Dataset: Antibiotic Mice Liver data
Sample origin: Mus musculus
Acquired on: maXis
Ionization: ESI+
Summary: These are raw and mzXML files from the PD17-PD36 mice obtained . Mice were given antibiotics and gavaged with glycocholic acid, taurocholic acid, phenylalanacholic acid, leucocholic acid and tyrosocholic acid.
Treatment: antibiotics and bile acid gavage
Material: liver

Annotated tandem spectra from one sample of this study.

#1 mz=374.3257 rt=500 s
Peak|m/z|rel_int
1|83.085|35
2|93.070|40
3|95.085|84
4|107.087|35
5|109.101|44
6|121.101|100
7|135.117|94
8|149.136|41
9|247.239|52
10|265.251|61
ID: Lipid MG 18:1 (C21H40O4, [M+NH4]+), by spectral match. Class: monoacylglycerol.
Peak assignments: m/z 265.251 C18H33O+ (loss of C3H11NO3); m/z 135.117 C10H15+; m/z 121.101 C9H13+; m/z 109.101 C8H13+; m/z 95.085 C7H11+; m/z 93.070 C7H9+; m/z 83.085 C6H11+

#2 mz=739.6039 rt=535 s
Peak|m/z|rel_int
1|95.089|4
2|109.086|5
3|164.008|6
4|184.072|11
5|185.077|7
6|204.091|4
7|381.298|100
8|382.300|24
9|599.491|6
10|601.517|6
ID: Composition C42H84NaO8+; not identified further. Estimated probability 0.96.
Peak assignments: m/z 601.517 C39H69O4+ (loss of C3H15NaO4); m/z 185.077 C7H14NaO4+

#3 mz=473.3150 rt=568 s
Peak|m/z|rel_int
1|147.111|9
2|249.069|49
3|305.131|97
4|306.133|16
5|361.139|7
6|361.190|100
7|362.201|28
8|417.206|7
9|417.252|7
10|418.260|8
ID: C29H46O3P+; most likely C29H45O3P as [M+H]+. No structure assigned. Class: Benzene and substituted derivatives. Estimated probability 0.93.
Peak assignments: m/z 362.201 C21H31O3P+•; m/z 361.190 C21H30O3P+ (loss of C8H16); m/z 305.131 C17H22O3P+ (loss of C12H24)
Chance of each structure for C29H45O3P [M+H]+: CC(C)(C)c1ccc(OP(C)(=O)Oc2ccc(C(C)(C)C)cc2C(C)(C)C)c(C(C)(C)C)c1 0.25; bis(2,4-ditert-butylphenyl) methyl phosphite, COP(Oc1ccc(C(C)(C)C)cc1C(C)(C)C)Oc1ccc(C(C)(C)C)cc1C(C)(C)C 0.14; Cc1cc(C(C)(C)C)c(OP(O)Oc2ccc(C(C)(C)C)cc2C(C)(C)C)c(C(C)(C)C)c1 0.11; none of these 0.50

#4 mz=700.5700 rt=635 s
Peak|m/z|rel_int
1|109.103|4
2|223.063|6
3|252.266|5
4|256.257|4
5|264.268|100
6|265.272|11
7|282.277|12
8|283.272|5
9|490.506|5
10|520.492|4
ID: hexosylceramide; HexCer 18:1;O2/16:0; C40H77NO8; [M+H]+. Double-bond positions are not determined.
Peak assignments: m/z 264.268 C18H34N+

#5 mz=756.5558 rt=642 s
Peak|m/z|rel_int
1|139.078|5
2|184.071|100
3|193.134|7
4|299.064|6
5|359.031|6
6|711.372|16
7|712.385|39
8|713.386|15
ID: Lipid: PC 34:3 (C42H78NO8P, [M+H]+). Only the total of carbons and double bonds is known.

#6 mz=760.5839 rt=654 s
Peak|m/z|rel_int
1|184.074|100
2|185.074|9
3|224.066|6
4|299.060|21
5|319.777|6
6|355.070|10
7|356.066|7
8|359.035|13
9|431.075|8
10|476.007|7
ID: Level 3: PC 34:1 | C42H82NO8P | [M+H]+.

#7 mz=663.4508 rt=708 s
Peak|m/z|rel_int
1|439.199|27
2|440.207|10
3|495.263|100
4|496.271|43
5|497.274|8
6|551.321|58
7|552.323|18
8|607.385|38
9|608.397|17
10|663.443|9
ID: Neutral formula C42H63O4P ([M+H]+); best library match Tris(2,4-di-tert-butylphenyl)phosphate, SMILES CC(C)(C)c1ccc(OP(=O)(Oc2ccc(C(C)(C)C)cc2C(C)(C)C)Oc2ccc(C(C)(C)C)cc2C(C)(C)C)c(C(C)(C)C)c1. Isomers are not excluded. Compound class: Organic phosphoric acids and derivatives.
Peak assignments: m/z 608.397 C38H57O4P+•; m/z 496.271 C30H41O4P+•; m/z 495.263 C30H40O4P+ (loss of C12H24)
